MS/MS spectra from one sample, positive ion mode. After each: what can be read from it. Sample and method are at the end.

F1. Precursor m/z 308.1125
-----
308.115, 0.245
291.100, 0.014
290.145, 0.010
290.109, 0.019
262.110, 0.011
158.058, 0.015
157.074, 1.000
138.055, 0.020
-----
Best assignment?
C15H18NO6+ fits the precursor and fragments; [M+H]+ of C15H17NO6. Structure not assigned. Retention time: 59 s.

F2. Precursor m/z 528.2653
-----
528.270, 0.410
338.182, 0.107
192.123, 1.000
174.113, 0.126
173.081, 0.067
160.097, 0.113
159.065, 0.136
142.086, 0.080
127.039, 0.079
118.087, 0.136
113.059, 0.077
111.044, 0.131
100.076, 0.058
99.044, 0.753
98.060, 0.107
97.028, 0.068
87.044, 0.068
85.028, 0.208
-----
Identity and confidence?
The ion is C22H42NO13+. Likely class: Organooxygen compounds. Retention time: 59 s.
Peak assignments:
- 528.270: C22H42NO13+ (precursor)
- 338.182: C14H28NO8+
- 192.123: C8H18NO4+
- 174.113: C8H16NO3+
- 173.081: C8H13O4+
- 160.097: C7H14NO3+
- 159.065: C7H11O4+
- 142.086: C7H12NO2+
- 127.039: C6H7O3+
- 118.087: C5H12NO2+
- 113.059: C6H9O2+
- 111.044: C6H7O2+
- 100.076: C5H10NO+
- 99.044: C5H7O2+
- 98.060: C5H8NO+
- 97.028: C5H5O2+
- 87.044: C4H7O2+
- 85.028: C4H5O2+

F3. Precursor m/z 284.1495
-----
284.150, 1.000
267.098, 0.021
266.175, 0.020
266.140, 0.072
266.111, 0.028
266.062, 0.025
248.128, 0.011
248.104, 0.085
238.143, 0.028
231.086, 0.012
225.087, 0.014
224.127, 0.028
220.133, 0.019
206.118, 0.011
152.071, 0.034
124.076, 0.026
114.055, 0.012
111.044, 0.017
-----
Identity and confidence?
The ion is C14H22NO5+. This ion alone may not settle the call. Retention time: 64 s.
Peak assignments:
- 284.150: C14H22NO5+ (precursor)
- 266.140: C14H20NO4+ loss of H2O
- 248.128: C14H18NO3+ loss of 2 H2O
- 248.104: C14H16O4+•
- 238.143: C13H20NO3+ loss of CH2O2
- 220.133: C13H18NO2+ loss of CH2O2 + H2O
- 206.118: C12H16NO2+ loss of C2H6O3
- 152.071: C8H10NO2+
- 124.076: C7H10NO+
- 114.055: C5H8NO2+
- 111.044: C6H7O2+

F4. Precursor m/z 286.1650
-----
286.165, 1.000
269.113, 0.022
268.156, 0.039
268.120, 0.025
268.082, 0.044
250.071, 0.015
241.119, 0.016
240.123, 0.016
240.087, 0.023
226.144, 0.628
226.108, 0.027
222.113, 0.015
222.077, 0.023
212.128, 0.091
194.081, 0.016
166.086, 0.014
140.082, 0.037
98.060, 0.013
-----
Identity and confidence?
The ion is C14H24NO5+. Retention time: 78 s.
Peak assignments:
- 286.165: C14H24NO5+ (precursor)
- 226.144: C12H20NO3+ loss of C2H4O2
- 226.108: C11H16NO4+ loss of C3H8O
- 212.128: C11H18NO3+ loss of C3H6O2

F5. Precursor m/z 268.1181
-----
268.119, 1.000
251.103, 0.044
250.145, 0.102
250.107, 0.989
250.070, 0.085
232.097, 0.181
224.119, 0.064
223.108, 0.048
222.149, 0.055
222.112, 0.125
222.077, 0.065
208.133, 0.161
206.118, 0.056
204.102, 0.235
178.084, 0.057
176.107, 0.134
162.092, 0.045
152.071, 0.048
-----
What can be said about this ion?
Ion C13H18NO5+, likely [M+H]+ of C13H17NO5; structure open. Retention time: 116 s.
Peak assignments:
- 268.119: C13H18NO5+ (precursor)
- 250.107: C13H16NO4+ loss of H2O
- 232.097: C13H14NO3+ loss of 2 H2O
- 222.112: C12H16NO3+ loss of CH2O2
- 222.077: C11H12NO4+ loss of C2H6O
- 206.118: C12H16NO2+ loss of CH2O3
- 204.102: C12H14NO2+ loss of CH2O2 + H2O
- 176.107: C11H14NO+ loss of C2H4O4
- 162.092: C10H12NO+
- 152.071: C8H10NO2+

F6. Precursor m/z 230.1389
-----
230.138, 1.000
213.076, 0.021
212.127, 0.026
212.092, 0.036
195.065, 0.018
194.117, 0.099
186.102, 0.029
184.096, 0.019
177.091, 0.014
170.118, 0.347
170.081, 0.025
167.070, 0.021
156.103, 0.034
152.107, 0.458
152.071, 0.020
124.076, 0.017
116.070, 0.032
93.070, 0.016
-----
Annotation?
Ion C11H20NO4+, likely [M+H]+ of C11H19NO4; structure open. Retention time: 122 s.
Peak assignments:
- 230.138: C11H20NO4+ (precursor)
- 194.117: C11H16NO2+ loss of 2 H2O
- 184.096: C9H14NO3+ loss of C2H6O
- 170.118: C9H16NO2+ loss of C2H4O2
- 170.081: C8H12NO3+ loss of C3H8O
- 167.070: C9H11O3+ loss of C2H9NO
- 156.103: C8H14NO2+ loss of C3H6O2
- 152.107: C9H14NO+ loss of C2H6O3
- 152.071: C8H10NO2+ loss of C3H10O2
- 116.070: C5H10NO2+

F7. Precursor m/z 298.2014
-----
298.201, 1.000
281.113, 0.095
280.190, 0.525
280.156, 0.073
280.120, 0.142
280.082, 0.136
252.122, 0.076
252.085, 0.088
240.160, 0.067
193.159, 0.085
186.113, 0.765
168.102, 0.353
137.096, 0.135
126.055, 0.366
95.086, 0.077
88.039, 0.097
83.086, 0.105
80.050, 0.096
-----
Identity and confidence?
The ion is C16H28NO4+. Retention time: 126 s.
Peak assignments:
- 298.201: C16H28NO4+ (precursor)
- 280.190: C16H26NO3+ loss of H2O
- 240.160: C13H22NO3+ loss of C3H6O
- 193.159: C13H21O+
- 186.113: C9H16NO3+
- 168.102: C9H14NO2+
- 137.096: C9H13O+
- 126.055: C6H8NO2+
- 95.086: C7H11+
- 88.039: C3H6NO2+
- 83.086: C6H11+
- 80.050: C5H6N+

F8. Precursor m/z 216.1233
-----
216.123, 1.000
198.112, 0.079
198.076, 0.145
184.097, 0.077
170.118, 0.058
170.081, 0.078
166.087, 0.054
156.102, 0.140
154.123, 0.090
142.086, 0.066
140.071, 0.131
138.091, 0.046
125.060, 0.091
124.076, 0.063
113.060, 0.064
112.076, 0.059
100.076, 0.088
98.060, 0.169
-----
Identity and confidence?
The ion is C10H18NO4+. Retention time: 135 s.
Peak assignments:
- 216.123: C10H18NO4+ (precursor)
- 198.112: C10H16NO3+ loss of H2O
- 184.097: C9H14NO3+ loss of CH4O
- 170.118: C9H16NO2+ loss of CH2O2
- 170.081: C8H12NO3+ loss of C2H6O
- 166.087: C9H12NO2+ loss of CH6O2
- 156.102: C8H14NO2+ loss of C2H4O2
- 154.123: C9H16NO+ loss of CH2O3
- 142.086: C7H12NO2+ loss of C3H6O2
- 140.071: C7H10NO2+ loss of C3H8O2
- 138.091: C8H12NO+ loss of C2H6O3
- 125.060: C7H9O2+ loss of C3H9NO2
- 124.076: C7H10NO+ loss of C3H8O3
- 113.060: C6H9O2+
- 112.076: C6H10NO+
- 100.076: C5H10NO+
- 98.060: C5H8NO+

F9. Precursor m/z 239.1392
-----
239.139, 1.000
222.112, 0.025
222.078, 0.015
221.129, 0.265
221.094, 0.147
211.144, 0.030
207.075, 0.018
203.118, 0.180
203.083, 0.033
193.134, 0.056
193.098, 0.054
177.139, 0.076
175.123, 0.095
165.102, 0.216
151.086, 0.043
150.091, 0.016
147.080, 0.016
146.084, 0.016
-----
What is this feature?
The ion is C12H19N2O3+. Retention time: 137 s.
Peak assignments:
- 239.139: C12H19N2O3+ (precursor)
- 222.112: C12H16NO3+ loss of NH3
- 221.129: C12H17N2O2+ loss of H2O
- 211.144: C11H19N2O2+ loss of CO
- 203.118: C12H15N2O+ loss of 2 H2O
- 193.134: C11H17N2O+ loss of CH2O2
- 193.098: C10H13N2O2+ loss of C2H6O
- 177.139: C11H17N2+ loss of CH2O3
- 175.123: C11H15N2+ loss of CH2O2 + H2O
- 165.102: C9H13N2O+ loss of C3H6O2
- 151.086: C8H11N2O+ loss of C4H8O2
- 150.091: C9H12NO+ loss of C3H7NO2
- 147.080: C10H11O+ loss of C2H8N2O2

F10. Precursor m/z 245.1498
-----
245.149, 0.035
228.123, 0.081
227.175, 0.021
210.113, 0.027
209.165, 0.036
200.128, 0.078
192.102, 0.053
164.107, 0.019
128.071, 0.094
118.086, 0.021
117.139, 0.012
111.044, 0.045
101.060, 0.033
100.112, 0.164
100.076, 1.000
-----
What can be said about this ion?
Ion C11H21N2O4+, likely [M+H]+ of C11H20N2O4; structure open. Retention time: 137 s.
Peak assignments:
- 245.149: C11H21N2O4+ (precursor)
- 228.123: C11H18NO4+ loss of NH3
- 200.128: C10H18NO3+ loss of CH3NO
- 192.102: C11H14NO2+ loss of 2 H2O + NH3
- 128.071: C6H10NO2+
- 111.044: C6H7O2+
- 100.112: C6H14N+
- 100.076: C5H10NO+

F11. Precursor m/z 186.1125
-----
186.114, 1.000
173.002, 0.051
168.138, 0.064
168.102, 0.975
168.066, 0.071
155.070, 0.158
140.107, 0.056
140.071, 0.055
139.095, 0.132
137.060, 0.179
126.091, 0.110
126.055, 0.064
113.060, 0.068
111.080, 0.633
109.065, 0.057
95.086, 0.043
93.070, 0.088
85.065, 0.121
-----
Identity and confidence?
The ion is C9H16NO3+. Retention time: 144 s.
Peak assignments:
- 186.114: C9H16NO3+ (precursor)
- 168.102: C9H14NO2+ loss of H2O
- 155.070: C8H11O3+ loss of CH5N
- 140.107: C8H14NO+ loss of CH2O2
- 140.071: C7H10NO2+ loss of C2H6O
- 137.060: C8H9O2+ loss of CH7NO
- 126.091: C7H12NO+ loss of C2H4O2
- 126.055: C6H8NO2+ loss of C3H8O
- 113.060: C6H9O2+ loss of C3H7NO
- 111.080: C7H11O+ loss of C2H5NO2
- 109.065: C7H9O+ loss of C2H7NO2
- 95.086: C7H11+ loss of C2H5NO3
- 93.070: C7H9+ loss of C2H7NO3
- 85.065: C5H9O+

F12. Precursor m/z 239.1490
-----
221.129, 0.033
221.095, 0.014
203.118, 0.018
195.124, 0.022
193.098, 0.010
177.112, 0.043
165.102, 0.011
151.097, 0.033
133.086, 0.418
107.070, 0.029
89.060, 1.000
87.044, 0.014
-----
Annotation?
The ion is C10H23O6+. Likely class: Organooxygen compounds. May be an in-source fragment. Retention time: 144 s.
Peak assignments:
- 177.112: C8H17O4+ loss of C2H6O2
- 133.086: C6H13O3+
- 89.060: C4H9O2+

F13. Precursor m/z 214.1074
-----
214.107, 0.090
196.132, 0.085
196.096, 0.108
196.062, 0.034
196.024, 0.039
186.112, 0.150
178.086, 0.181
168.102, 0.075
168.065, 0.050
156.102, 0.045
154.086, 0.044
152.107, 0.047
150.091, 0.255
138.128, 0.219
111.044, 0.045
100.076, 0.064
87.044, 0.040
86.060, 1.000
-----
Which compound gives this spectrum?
The ion is C10H16NO4+. Likely class: Carboxylic acids and derivatives. Retention time: 148 s.
Peak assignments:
- 214.107: C10H16NO4+ (precursor)
- 196.096: C10H14NO3+ loss of H2O
- 186.112: C9H16NO3+ loss of CO
- 178.086: C10H12NO2+ loss of 2 H2O
- 168.102: C9H14NO2+ loss of CH2O2
- 168.065: C8H10NO3+ loss of C2H6O
- 156.102: C8H14NO2+ loss of C2H2O2
- 154.086: C8H12NO2+ loss of C2H4O2
- 152.107: C9H14NO+ loss of CH2O3
- 150.091: C9H12NO+ loss of CH2O2 + H2O
- 111.044: C6H7O2+
- 100.076: C5H10NO+
- 86.060: C4H8NO+

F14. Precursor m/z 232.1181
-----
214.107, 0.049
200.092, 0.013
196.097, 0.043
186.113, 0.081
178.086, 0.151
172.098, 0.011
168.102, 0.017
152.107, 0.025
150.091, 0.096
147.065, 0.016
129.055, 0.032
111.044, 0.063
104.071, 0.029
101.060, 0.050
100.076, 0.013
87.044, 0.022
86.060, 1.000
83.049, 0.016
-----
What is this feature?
Ion C10H18NO5+, likely [M+H]+ of C10H17NO5; structure open. Likely class: Carboxylic acids and derivatives. Retention time: 151 s.
Candidates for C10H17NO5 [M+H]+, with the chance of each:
- 0.15 6-(3-carboxypropylamino)-6-oxohexanoic acid, O=C(O)CCCCC(=O)NCCCC(=O)O (in silico)
- 0.85 not listed
Peak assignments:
- 214.107: C10H16NO4+ loss of H2O
- 196.097: C10H14NO3+ loss of 2 H2O
- 186.113: C9H16NO3+ loss of CH2O2
- 178.086: C10H12NO2+ loss of 3 H2O
- 150.091: C9H12NO+ loss of CH6O4
- 111.044: C6H7O2+
- 101.060: C5H9O2+
- 86.060: C4H8NO+

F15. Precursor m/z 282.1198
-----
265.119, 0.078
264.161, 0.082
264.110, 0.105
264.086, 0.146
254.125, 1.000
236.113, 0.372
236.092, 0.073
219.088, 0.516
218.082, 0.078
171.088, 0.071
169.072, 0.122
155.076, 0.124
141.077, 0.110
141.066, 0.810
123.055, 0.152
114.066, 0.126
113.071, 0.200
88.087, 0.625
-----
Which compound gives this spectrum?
Ion C11H16N5O4+, likely [M+H]+ of C11H15N5O4; structure open. Retention time: 160 s.
Peak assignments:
- 264.110: C11H14N5O3+ loss of H2O
- 264.086: C11H12N4O4+•
- 254.125: C10H16N5O3+ loss of CO
- 236.113: C10H14N5O2+ loss of CH2O2
- 219.088: C10H11N4O2+ loss of CH5NO2
- 171.088: C6H11N4O2+
- 169.072: C6H9N4O2+
- 141.077: C5H9N4O+
- 141.066: C6H9N2O2+
- 123.055: C6H7N2O+
- 114.066: C4H8N3O+
- 113.071: C5H9N2O+
- 88.087: C3H10N3+

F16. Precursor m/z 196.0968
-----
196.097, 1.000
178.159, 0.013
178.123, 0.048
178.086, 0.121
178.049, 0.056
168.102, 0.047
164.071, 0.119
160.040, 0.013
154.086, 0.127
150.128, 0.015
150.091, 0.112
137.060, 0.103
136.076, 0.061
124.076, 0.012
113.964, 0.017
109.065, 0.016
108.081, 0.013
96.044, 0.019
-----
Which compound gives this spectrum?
The ion is C10H14NO3+. Retention time: 165 s.
Peak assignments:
- 196.097: C10H14NO3+ (precursor)
- 178.086: C10H12NO2+ loss of H2O
- 168.102: C9H14NO2+ loss of CO
- 164.071: C9H10NO2+ loss of CH4O
- 154.086: C8H12NO2+ loss of C2H2O
- 150.091: C9H12NO+ loss of CH2O2
- 137.060: C8H9O2+ loss of C2H5NO
- 136.076: C8H10NO+ loss of C2H4O2
- 124.076: C7H10NO+ loss of C3H4O2
- 109.065: C7H9O+ loss of C3H5NO2
- 108.081: C7H10N+ loss of C3H4O3
- 96.044: C5H6NO+

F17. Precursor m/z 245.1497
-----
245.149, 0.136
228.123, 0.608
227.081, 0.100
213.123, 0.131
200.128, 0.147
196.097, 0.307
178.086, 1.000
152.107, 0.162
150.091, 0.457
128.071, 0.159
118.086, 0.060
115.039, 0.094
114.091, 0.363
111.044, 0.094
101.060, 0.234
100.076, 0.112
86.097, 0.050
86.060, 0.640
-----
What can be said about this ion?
The ion is C11H21N2O4+. Retention time: 165 s.
Peak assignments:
- 245.149: C11H21N2O4+ (precursor)
- 228.123: C11H18NO4+ loss of NH3
- 213.123: C10H17N2O3+ loss of CH4O
- 200.128: C10H18NO3+ loss of CH3NO
- 196.097: C10H14NO3+ loss of CH7NO
- 178.086: C10H12NO2+ loss of CH9NO2
- 152.107: C9H14NO+ loss of C2H7NO3
- 150.091: C9H12NO+ loss of C2H9NO3
- 128.071: C6H10NO2+
- 118.086: C5H12NO2+
- 115.039: C5H7O3+
- 114.091: C6H12NO+
- 111.044: C6H7O2+
- 101.060: C5H9O2+
- 100.076: C5H10NO+
- 86.097: C5H12N+
- 86.060: C4H8NO+

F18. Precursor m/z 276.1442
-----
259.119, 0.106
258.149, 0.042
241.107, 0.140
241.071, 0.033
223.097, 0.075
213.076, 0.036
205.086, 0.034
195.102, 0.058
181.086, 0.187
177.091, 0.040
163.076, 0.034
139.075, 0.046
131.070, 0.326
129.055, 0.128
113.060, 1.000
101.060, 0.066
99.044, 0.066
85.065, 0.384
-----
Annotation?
The ion is C12H22NO6+. Retention time: 167 s.
Peak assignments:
- 241.107: C12H17O5+ loss of H2O + NH3
- 223.097: C12H15O4+ loss of 2 H2O + NH3
- 195.102: C11H15O3+ loss of CH7NO3
- 181.086: C10H13O3+ loss of C2H9NO3
- 177.091: C11H13O2+ loss of CH9NO4
- 139.075: C8H11O2+
- 131.070: C6H11O3+
- 129.055: C6H9O3+
- 113.060: C6H9O2+
- 101.060: C5H9O2+
- 99.044: C5H7O2+
- 85.065: C5H9O+

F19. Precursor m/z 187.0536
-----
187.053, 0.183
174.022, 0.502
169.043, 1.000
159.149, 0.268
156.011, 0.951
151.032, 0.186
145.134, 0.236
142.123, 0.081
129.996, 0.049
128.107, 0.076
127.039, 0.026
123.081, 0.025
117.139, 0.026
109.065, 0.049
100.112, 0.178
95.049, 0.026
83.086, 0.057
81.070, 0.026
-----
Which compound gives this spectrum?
Ion C7H11N2O2S+, likely [M+H]+ of C7H10N2O2S; structure open. Likely class: Azoles. Retention time: 167 s.
Candidates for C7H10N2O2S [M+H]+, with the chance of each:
- 0.47 2-(1-hydroxyethyl)-N-methyl-1,3-thiazole-4-carboxamide, CNC(=O)c1csc(C(C)O)n1
- 0.53 not listed
Peak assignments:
- 187.053: C7H11N2O2S+ (precursor)
- 169.043: C7H9N2OS+ loss of H2O
- 156.011: C6H6NO2S+ loss of CH5N
- 151.032: C7H7N2S+ loss of 2 H2O
- 129.996: C4H4NO2S+ loss of C3H7N
- 109.065: C7H9O+ loss of H2N2OS
- 83.086: C6H11+

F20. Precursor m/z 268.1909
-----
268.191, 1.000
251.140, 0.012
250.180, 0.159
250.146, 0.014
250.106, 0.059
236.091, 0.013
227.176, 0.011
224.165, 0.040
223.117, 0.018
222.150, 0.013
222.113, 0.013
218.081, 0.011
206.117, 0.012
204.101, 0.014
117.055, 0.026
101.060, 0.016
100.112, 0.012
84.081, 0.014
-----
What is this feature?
The ion is C15H26NO3+. Retention time: 171 s.
Peak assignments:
- 268.191: C15H26NO3+ (precursor)
- 250.180: C15H24NO2+ loss of H2O
- 224.165: C13H22NO2+ loss of C2H4O
- 222.150: C13H20NO2+ loss of C2H6O
- 206.117: C12H16NO2+ loss of C3H10O
- 117.055: C5H9O3+
- 101.060: C5H9O2+
- 100.112: C6H14N+
- 84.081: C5H10N+

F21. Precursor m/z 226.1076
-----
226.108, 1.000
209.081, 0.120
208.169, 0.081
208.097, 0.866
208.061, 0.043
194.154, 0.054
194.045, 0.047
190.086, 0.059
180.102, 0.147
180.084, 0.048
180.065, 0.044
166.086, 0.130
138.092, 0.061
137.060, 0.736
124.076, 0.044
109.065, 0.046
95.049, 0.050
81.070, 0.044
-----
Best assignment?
Ion C11H16NO4+, likely [M+H]+ of C11H15NO4; structure open. Retention time: 190 s.
Peak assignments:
- 226.108: C11H16NO4+ (precursor)
- 209.081: C11H13O4+ loss of NH3
- 208.097: C11H14NO3+ loss of H2O
- 190.086: C11H12NO2+ loss of 2 H2O
- 180.102: C10H14NO2+ loss of CH2O2
- 180.065: C9H10NO3+ loss of C2H6O
- 166.086: C9H12NO2+ loss of C2H4O2
- 138.092: C8H12NO+ loss of C3H4O3
- 137.060: C8H9O2+ loss of C3H7NO2
- 124.076: C7H10NO+
- 109.065: C7H9O+
- 95.049: C6H7O+
- 81.070: C6H9+

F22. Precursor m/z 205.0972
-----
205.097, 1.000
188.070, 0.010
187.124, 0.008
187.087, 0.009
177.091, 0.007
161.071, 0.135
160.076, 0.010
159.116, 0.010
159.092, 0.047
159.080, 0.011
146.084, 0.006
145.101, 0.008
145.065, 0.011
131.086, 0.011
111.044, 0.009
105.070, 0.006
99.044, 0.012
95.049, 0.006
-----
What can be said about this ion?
The ion is C11H13N2O2+. Retention time: 192 s.
Peak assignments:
- 205.097: C11H13N2O2+ (precursor)
- 188.070: C11H10NO2+ loss of NH3
- 187.087: C11H11N2O+ loss of H2O
- 161.071: C9H9N2O+ loss of C2H4O
- 160.076: C10H10NO+ loss of CH3NO
- 159.092: C10H11N2+ loss of CH2O2
- 145.065: C10H9O+ loss of CH4N2O
- 131.086: C10H11+ loss of CH2N2O2
- 111.044: C6H7O2+ loss of C5H6N2
- 105.070: C8H9+
- 99.044: C5H7O2+
- 95.049: C6H7O+

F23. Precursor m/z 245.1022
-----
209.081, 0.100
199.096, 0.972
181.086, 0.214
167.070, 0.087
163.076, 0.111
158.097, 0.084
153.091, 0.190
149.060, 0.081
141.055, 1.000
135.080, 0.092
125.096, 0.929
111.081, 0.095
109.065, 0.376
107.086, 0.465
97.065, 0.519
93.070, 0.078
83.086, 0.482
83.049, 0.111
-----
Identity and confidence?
The ion is C11H17O6+. Retention time: 193 s.
Peak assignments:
- 209.081: C11H13O4+ loss of 2 H2O
- 199.096: C10H15O4+ loss of CH2O2
- 181.086: C10H13O3+ loss of CH2O2 + H2O
- 167.070: C9H11O3+ loss of C2H6O3
- 163.076: C10H11O2+ loss of CH6O4
- 153.091: C9H13O2+ loss of C2H4O4
- 149.060: C9H9O2+ loss of C2H8O4
- 141.055: C7H9O3+
- 135.080: C9H11O+
- 125.096: C8H13O+
- 111.081: C7H11O+
- 109.065: C7H9O+
- 107.086: C8H11+
- 97.065: C6H9O+
- 93.070: C7H9+
- 83.086: C6H11+
- 83.049: C5H7O+

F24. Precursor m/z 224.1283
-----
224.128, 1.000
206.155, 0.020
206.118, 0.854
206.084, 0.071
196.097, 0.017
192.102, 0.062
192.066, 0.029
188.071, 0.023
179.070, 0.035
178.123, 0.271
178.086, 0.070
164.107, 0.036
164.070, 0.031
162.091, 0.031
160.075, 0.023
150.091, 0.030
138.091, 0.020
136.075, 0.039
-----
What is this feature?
The ion is C12H18NO3+. Retention time: 196 s.
Peak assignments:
- 224.128: C12H18NO3+ (precursor)
- 206.118: C12H16NO2+ loss of H2O
- 192.102: C11H14NO2+ loss of CH4O
- 179.070: C10H11O3+ loss of C2H7N
- 178.123: C11H16NO+ loss of CH2O2
- 178.086: C10H12NO2+ loss of C2H6O
- 164.107: C10H14NO+ loss of C2H4O2
- 136.075: C8H10NO+ loss of C4H8O2

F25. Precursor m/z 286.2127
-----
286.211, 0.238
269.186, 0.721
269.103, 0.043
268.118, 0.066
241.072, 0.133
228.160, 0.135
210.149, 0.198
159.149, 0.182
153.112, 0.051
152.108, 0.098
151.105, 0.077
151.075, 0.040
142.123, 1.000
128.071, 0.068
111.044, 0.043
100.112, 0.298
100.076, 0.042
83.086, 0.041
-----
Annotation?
Ion C14H28N3O3+, likely [M+H]+ of C14H27N3O3; structure open. Retention time: 198 s.
Peak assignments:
- 286.211: C14H28N3O3+ (precursor)
- 269.186: C14H25N2O3+ loss of NH3
- 228.160: C12H22NO3+ loss of C2H6N2
- 210.149: C12H20NO2+ loss of C2H8N2O
- 159.149: C8H19N2O+
- 142.123: C8H16NO+
- 128.071: C6H10NO2+
- 111.044: C6H7O2+
- 100.112: C6H14N+
- 100.076: C5H10NO+
- 83.086: C6H11+

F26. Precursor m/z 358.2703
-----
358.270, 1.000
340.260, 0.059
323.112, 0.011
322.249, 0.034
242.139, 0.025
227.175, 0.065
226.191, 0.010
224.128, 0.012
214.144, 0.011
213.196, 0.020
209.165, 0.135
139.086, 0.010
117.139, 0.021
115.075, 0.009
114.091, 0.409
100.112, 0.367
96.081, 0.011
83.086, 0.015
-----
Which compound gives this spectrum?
Ion C18H36N3O4+, likely [M+H]+ of C18H35N3O4; structure open. Likely class: Fatty Acyls. Retention time: 200 s.
Candidates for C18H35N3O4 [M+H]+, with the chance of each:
- 0.06 6-[6-(6-aminohexanoylamino)hexanoylamino]hexanoic acid, NCCCCCC(=O)NCCCCCC(=O)NCCCCCC(=O)O
- 0.05 NCCCCCCNC(=O)CCCCC(=O)NCCCCCC(=O)O (in silico)
- 0.89 not listed
Peak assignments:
- 358.270: C18H36N3O4+ (precursor)
- 340.260: C18H34N3O3+ loss of H2O
- 322.249: C18H32N3O2+ loss of 2 H2O
- 242.139: C12H20NO4+
- 227.175: C12H23N2O2+
- 213.196: C12H25N2O+
- 209.165: C12H21N2O+
- 117.139: C6H17N2+
- 114.091: C6H12NO+
- 100.112: C6H14N+

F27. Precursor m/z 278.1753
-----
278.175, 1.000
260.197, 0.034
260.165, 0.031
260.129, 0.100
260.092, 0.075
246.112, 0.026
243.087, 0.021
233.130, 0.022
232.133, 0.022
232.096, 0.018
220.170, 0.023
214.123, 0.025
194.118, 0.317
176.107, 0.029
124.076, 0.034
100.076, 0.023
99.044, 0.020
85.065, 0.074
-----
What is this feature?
The ion is C16H24NO3+. Retention time: 201 s.
Peak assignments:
- 278.175: C16H24NO3+ (precursor)
- 260.165: C16H22NO2+ loss of H2O
- 232.133: C14H18NO2+ loss of C2H6O
- 220.170: C14H22NO+ loss of C2H2O2
- 214.123: C14H16NO+ loss of C2H8O2
- 194.118: C11H16NO2+ loss of C5H8O
- 176.107: C11H14NO+
- 124.076: C7H10NO+
- 100.076: C5H10NO+
- 99.044: C5H7O2+
- 85.065: C5H9O+

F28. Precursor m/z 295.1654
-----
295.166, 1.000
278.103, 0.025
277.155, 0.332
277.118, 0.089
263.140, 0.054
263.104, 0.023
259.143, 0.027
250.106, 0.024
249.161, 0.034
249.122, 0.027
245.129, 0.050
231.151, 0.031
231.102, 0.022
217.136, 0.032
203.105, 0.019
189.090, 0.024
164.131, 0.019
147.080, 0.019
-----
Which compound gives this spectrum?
The ion is C15H23N2O4+. Retention time: 202 s.
Peak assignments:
- 295.166: C15H23N2O4+ (precursor)
- 277.155: C15H21N2O3+ loss of H2O
- 263.140: C14H19N2O3+ loss of CH4O
- 249.161: C14H21N2O2+ loss of CH2O2
- 245.129: C14H17N2O2+ loss of CH6O2
- 231.102: C14H15O3+ loss of CH8N2O
- 189.090: C12H13O2+
- 147.080: C10H11O+

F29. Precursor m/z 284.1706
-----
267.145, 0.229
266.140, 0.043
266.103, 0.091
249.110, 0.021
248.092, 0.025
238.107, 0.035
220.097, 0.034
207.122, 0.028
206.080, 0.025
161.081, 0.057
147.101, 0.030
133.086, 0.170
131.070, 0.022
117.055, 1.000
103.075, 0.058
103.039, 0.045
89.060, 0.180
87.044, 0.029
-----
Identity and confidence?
Ion C11H26NO7+, likely [M+NH4]+ of C11H22O7; structure open. Likely class: Carboxylic acids and derivatives. Retention time: 204 s.
Peak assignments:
- 267.145: C11H23O7+ loss of NH3
- 133.086: C6H13O3+
- 117.055: C5H9O3+
- 103.075: C5H11O2+
- 103.039: C4H7O3+
- 89.060: C4H9O2+

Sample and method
Source given for the study: environmental samples
Mass spectrometer: Q Exactive
Material: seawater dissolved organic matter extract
Setting: dark incubation experiment
Extract: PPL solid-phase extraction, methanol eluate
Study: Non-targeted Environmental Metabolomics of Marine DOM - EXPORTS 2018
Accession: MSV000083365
